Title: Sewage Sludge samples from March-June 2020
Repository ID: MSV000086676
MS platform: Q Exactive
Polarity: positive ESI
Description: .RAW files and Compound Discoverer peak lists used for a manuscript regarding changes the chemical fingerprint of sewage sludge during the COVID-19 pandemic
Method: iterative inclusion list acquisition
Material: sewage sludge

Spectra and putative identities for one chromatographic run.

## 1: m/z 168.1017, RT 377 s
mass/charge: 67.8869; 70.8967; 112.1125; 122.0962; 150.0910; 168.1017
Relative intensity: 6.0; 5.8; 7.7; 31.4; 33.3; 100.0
label: -; -; C7H14N+; C8H12N+; C9H12NO+; C9H14NO2+ (precursor)
Call: Ion C9H14NO2+, likely [M+H]+ of C9H13NO2; structure open. Confidence 0.91.
Ranked candidates for C9H13NO2 [M+H]+: 5-hydroxy-1-methyl-3,3a,4,5-tetrahydro-2H-indol-6-one, CN1CCC2CC(O)C(=O)C=C21: 7%; CC1=CC(C2CCCN2)OC1=O: 5%; 3,5-Dihydroxy-5-vinyl-2-cyclopenten-1-on, C=CC1(O)CC(=O)C=C1N(C)C: 4%; other: 84%

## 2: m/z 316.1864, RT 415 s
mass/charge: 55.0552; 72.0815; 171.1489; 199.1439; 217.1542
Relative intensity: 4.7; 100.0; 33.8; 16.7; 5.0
label: C4H7+; C4H10N+; C9H19N2O+; C10H19N2O2+; -
Call: Ion C14H26N3O5+, likely [M+H]+ of C14H25N3O5; structure open. Confidence 0.95.

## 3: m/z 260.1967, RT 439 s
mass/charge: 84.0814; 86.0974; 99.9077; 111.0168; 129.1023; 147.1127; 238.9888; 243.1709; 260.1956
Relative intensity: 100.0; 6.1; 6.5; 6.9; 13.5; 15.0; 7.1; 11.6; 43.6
label: C5H10N+; C5H12N+; -; -; C6H13N2O+; C6H15N2O2+; -; C12H23N2O3+; C12H26N3O3+ (precursor)
Call: Level 2: H-Lys-Leu-OH | C12H25N3O3 | [M+H]+ | CC(C)CC(NC(=O)C(N)CCCCN)C(=O)O A positional isomer or stereoisomer could give the same spectrum. Belongs to Organic acids and derivatives > Carboxylic acids and derivatives.

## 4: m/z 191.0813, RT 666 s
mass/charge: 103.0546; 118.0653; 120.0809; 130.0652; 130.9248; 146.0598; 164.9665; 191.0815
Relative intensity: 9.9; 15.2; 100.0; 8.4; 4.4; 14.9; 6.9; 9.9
label: C8H7+; C8H8N+; C8H10N+; C9H8N+; -; C9H8NO+; -; C10H11N2O2+ (precursor)
Call: The ion is C10H11N2O2+. Confidence 1.00.

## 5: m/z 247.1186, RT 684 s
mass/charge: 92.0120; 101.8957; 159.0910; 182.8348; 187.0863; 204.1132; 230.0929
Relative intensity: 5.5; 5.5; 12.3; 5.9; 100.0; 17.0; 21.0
label: -; -; -; -; C11H11N2O+; C11H14N3O+; C12H12N3O2+
Call: Ion C12H15N4O2+, likely [M+H]+ of C12H14N4O2; structure open. Confidence 0.98.

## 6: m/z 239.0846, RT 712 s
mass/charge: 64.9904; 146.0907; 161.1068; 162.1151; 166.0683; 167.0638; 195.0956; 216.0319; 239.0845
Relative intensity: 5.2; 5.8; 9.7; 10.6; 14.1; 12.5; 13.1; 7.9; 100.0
label: -; -; -; C10H14N2+•; C9H12NS+; C8H11N2S+; C10H15N2S+; -; C11H15N2O2S+ (precursor)
Call: The ion is C11H15N2O2S+. Confidence 0.96.

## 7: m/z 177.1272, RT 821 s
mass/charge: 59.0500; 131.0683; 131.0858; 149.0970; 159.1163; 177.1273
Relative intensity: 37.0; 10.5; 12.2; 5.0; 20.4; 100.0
label: C3H7O+; -; C10H11+; C10H13O+; C12H15+; C12H17O+ (precursor)
Call: The ion is C12H17O+. Confidence 0.99.

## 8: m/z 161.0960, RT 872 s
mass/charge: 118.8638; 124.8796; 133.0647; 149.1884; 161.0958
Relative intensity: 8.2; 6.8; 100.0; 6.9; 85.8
label: -; -; C9H9O+; -; C11H13O+ (precursor)
Call: Ion C11H13O+, likely [M+H]+ of C11H12O; structure open. Confidence 0.91.

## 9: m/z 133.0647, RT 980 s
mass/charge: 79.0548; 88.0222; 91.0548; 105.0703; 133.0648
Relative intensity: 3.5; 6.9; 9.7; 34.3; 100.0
label: C6H7+; -; C7H7+; C8H9+; C9H9O+ (precursor)
Call: The ion is C9H9O+. Confidence 1.00.

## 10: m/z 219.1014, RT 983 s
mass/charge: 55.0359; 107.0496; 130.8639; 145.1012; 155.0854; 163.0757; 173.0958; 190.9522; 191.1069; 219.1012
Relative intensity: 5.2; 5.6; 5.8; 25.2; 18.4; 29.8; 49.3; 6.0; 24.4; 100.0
label: -; C7H7O+; -; C11H13+; C12H11+; C10H11O2+; C12H13O+; -; C12H15O2+; C13H15O3+ (precursor)
Call: The ion is C13H15O3+. Likely class: Phenylpropanoic acids. Confidence 1.00.
Ranked candidates for C13H16O4 [M+H-H2O]+: Ibuprofen carboxy acid, CC(Cc1ccc(C(C)C(=O)O)cc1)C(=O)O: 30%; other: 70%

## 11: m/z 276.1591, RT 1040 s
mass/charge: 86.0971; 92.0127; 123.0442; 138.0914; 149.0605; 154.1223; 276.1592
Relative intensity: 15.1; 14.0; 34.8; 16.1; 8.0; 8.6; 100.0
label: C5H12N+; -; C7H7O2+; C8H12NO+; C9H9O2+; C9H16NO+; C16H22NO3+ (precursor)
Call: Ion C16H22NO3+, likely [M+H]+ of C16H21NO3; structure open. Confidence 0.92.
Ranked candidates for C16H21NO3 [M+H]+: O=C(C=CCCc1ccc(O)c(O)c1)N1CCCCC1 (in silico): 18%; other: 82%

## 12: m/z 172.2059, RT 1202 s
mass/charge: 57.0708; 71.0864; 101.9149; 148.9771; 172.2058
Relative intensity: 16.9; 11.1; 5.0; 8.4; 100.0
label: C4H9+; C5H11+; -; -; C11H26N+ (precursor)
Call: The ion is C11H26N+. Likely class: Organonitrogen compounds. Confidence 1.00.

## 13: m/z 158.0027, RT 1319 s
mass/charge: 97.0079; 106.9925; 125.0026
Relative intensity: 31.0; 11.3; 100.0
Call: Unassigned.

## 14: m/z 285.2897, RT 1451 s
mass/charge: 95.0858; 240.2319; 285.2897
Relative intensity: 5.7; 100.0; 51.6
label: C7H11+; C15H30NO+; C17H37N2O+ (precursor)
Call: Ion C17H37N2O+, likely [M+H]+ of C17H36N2O; structure open. Confidence 0.91.
Ranked candidates for C17H36N2O [M+H]+: N-[3-(Dimethylamino)propyl]dodecanamide, CCCCCCCCCCCC(=O)NCCCN(C)C: 13%; other: 87%

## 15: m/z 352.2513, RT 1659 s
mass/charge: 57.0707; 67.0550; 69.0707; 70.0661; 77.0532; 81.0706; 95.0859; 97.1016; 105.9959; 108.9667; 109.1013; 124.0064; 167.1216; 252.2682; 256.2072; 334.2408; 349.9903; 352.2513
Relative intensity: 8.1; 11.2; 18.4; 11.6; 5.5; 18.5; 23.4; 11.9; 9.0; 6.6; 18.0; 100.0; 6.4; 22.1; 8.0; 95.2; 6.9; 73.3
label: C4H9+; C5H7+; C5H9+; C4H8N+; -; C6H9+; C7H11+; C7H13+; C2H4NO2S+; -; C8H13+; C2H6NO3S+; -; -; -; -; -; C17H38NO4S+ (precursor)
Call: Ion C17H38NO4S+, likely [M+H]+ of C17H37NO4S; structure open. Likely class: Organic sulfonic acids and derivatives. Confidence 0.97.
Ranked candidates for C17H37NO4S [M+H]+: Capnine, CC(C)CCCCCCCCCCCC(O)C(N)CS(=O)(=O)O: 30%; CCCCCCCCCCCCCCC(O)C(N)CS(=O)(=O)O (in silico): 8%; other: 62%

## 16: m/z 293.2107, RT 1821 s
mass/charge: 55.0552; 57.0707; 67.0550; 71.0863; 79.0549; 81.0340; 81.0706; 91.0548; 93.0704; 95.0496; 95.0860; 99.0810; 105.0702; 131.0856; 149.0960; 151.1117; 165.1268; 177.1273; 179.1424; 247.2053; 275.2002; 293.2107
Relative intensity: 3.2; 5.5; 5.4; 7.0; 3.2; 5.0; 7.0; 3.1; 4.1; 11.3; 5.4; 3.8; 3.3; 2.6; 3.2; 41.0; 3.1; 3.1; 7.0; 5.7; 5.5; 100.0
label: C4H7+; C4H9+; C5H7+; C5H11+; C6H7+; C5H5O+; C6H9+; C7H7+; C7H9+; C6H7O+; C7H11+; C6H11O+; C8H9+; C10H11+; C10H13O+; C10H15O+; -; C12H17O+; -; -; -; C18H29O3+ (precursor)
Call: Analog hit: FA 18:3;O | [M+H]+ | delta -2.0157 | -H2. So [M+H]+ of C18H28O3. The scaffold is a hypothesis.

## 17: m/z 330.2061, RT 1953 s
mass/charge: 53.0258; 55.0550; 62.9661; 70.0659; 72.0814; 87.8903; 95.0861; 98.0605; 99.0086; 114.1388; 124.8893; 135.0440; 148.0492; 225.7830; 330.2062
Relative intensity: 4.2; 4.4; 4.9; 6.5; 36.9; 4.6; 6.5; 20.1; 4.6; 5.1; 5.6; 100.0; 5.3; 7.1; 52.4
label: -; C4H7+; -; C4H8N+; C4H10N+; -; C7H11+; C5H8NO+; C4H3O3+; -; -; C8H7O2+; -; -; C20H28NO3+ (precursor)
Call: Ion C20H28NO3+, likely [M+H]+ of C20H27NO3; structure open. Likely class: Benzodioxoles. Confidence 0.94.
Ranked candidates for C20H27NO3 [M+H]+: Piperamide-C9:1, O=C(CCCCCCC=Cc1ccc2c(c1)OCO2)N1CCCC1: 30%; other: 70%

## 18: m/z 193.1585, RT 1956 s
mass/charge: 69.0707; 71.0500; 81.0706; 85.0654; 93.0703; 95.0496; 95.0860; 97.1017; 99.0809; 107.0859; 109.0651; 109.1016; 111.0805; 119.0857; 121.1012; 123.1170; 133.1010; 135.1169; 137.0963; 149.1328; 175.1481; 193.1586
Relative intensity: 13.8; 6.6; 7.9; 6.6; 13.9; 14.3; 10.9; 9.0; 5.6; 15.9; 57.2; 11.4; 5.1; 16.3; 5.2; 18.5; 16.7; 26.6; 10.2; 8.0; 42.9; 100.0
label: C5H9+; C4H7O+; C6H9+; C5H9O+; C7H9+; C6H7O+; C7H11+; C7H13+; C6H11O+; C8H11+; C7H9O+; C8H13+; C7H11O+; C9H11+; C9H13+; C9H15+; C10H13+; C10H15+; C9H13O+; C11H17+; C13H19+; C13H21O+ (precursor)
Call: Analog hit: 12-Hydroxy lauric acid | O=C(O)CCCCCCCCCCCO | [M+H-2H2O]+ | delta +12.0000 | +C. Ion formula C13H21O+. The link is tentative.

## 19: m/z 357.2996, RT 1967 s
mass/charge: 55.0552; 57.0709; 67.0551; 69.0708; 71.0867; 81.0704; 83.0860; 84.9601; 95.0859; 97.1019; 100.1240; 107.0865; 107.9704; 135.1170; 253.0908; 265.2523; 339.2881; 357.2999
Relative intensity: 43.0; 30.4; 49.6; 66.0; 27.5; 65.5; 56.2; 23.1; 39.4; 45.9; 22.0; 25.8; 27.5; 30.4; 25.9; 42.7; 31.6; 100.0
label: C4H7+; C4H9+; C5H7+; C5H9+; C5H11+; C6H9+; C6H11+; -; C7H11+; C7H13+; -; C8H11+; -; C10H15+; -; -; -; C21H41O4+ (precursor)
Call: The ion is C21H41O4+. Confidence 1.00.

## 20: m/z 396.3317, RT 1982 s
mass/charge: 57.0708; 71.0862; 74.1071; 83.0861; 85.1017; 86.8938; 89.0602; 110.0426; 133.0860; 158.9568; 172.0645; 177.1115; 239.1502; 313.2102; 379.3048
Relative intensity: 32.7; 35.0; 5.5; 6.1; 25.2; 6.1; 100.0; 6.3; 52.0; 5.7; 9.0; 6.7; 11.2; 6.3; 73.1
label: C4H9+; C5H11+; -; C6H11+; C6H13+; -; C4H9O2+; -; C6H13O3+; -; -; -; C10H23O6+; -; -
Call: Ion C20H46NO6+, likely [M+NH4]+ of C20H42O6; structure open. Likely class: Organooxygen compounds. Confidence 0.96.
Ranked candidates for C20H42O6 [M+NH4]+: 2-[2-[2-[2-(2-decoxyethoxy)ethoxy]ethoxy]ethoxy]ethanol, CCCCCCCCCCOCCOCCOCCOCCOCCO: 52%; CCCCC(C)CCCCOCCOCCOCCOCCOCCO: 6%; CCCCCCC(C)CCOCCOCCOCCOCCOCCO: 5%; CC(C)CCCCCCCOCCOCCOCCOCCOCCO: 4%; CCCCCC(C)CCCOCCOCCOCCOCCOCCO: 4%; other: 29%
